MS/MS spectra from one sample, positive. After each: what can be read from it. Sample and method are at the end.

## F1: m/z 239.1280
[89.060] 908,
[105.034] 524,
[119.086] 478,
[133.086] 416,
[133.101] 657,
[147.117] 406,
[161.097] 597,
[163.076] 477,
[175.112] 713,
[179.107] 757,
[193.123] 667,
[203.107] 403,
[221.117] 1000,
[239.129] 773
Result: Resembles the [M+H-H2O]+ spectrum of artemisinin (CC1CCC2C(C)C(=O)OC3OC4(C)CCC1C32OO4, m/z 265.1434); the precursor differs by -C2H2. Ion formula C13H19O4+. The link is tentative. tR 14.5 min.
Peak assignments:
119.086 C9H11+
133.101 C10H13+
147.117 C11H15+
161.097 C11H13O+
163.076 C10H11O2+
175.112 C12H15O+
179.107 C11H15O2+
193.123 C12H17O2+
203.107 C13H15O2+
221.117 C13H17O3+
239.129 C13H19O4+ (precursor)

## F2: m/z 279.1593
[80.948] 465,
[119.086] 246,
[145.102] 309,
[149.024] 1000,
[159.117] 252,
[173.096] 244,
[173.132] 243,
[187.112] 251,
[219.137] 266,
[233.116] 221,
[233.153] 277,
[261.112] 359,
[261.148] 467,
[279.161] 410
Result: C16H23O4+; most likely C16H22O4 as [M+H]+. No structure assigned. Estimated probability 0.93. tR 14.5 min.
Peak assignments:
119.086 C9H11+
149.024 C8H5O3+
159.117 C12H15+
173.096 C12H13O+
173.132 C13H17+
187.112 C13H15O+
219.137 C14H19O2+
233.153 C15H21O2+
261.148 C16H21O3+
279.161 C16H23O4+ (precursor)
Structure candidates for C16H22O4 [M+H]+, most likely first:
0.16 Dibutyl phthalate, CCCCOC(=O)c1ccccc1C(=O)OCCCC
0.03 Octyl hydrogen phthalate, CCCCCCCCOC(=O)c1ccccc1C(=O)O
0.81 something else

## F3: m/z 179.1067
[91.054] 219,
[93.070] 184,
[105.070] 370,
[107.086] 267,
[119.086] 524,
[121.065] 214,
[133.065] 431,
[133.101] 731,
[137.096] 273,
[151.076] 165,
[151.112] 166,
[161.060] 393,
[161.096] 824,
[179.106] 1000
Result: Ion formula C11H15O2+; adduct and structure open. Estimated probability 1.00. tR 14.6 min.
Peak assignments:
91.054 C7H7+
93.070 C7H9+
105.070 C8H9+
107.086 C8H11+
119.086 C9H11+
121.065 C8H9O+
133.065 C9H9O+
133.101 C10H13+
137.096 C9H13O+
151.076 C9H11O2+
151.112 C10H15O+
161.096 C11H13O+
179.106 C11H15O2+ (precursor)

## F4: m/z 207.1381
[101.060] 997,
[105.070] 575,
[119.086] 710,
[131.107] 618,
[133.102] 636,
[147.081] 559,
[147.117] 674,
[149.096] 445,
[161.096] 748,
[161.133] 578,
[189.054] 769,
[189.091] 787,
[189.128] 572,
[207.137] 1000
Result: Ion formula C13H19O2+; adduct and structure open. Estimated probability 1.00. tR 14.6 min.
Peak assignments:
101.060 C5H9O2+
105.070 C8H9+
119.086 C9H11+
131.107 C7H15O2+
133.102 C10H13+
147.081 C10H11O+
147.117 C11H15+
149.096 C10H13O+
161.096 C11H13O+
161.133 C12H17+
189.128 C13H17O+
207.137 C13H19O2+ (precursor)

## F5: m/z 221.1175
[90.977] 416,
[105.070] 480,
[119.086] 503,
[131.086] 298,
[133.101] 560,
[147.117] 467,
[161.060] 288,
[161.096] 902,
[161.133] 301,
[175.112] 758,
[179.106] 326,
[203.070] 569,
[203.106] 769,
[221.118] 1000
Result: Ion formula C13H17O3+; adduct and structure open. Estimated probability 1.00. tR 14.5 min.
Peak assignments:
105.070 C8H9+
119.086 C9H11+
131.086 C10H11+
133.101 C10H13+
147.117 C11H15+
161.060 C10H9O2+
161.096 C11H13O+
175.112 C12H15O+
179.106 C11H15O2+
203.106 C13H15O2+
221.118 C13H17O3+ (precursor)

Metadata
Source given for the study: environmental samples
Mass spectrometer: Q Exactive
Study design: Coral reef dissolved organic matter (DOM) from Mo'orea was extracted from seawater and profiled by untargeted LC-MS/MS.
Setting: coral reef, Mo'orea
Material: seawater DOM (PPL extract)
Method: Q Exactive LC-MS/MS, PPL extract
Study: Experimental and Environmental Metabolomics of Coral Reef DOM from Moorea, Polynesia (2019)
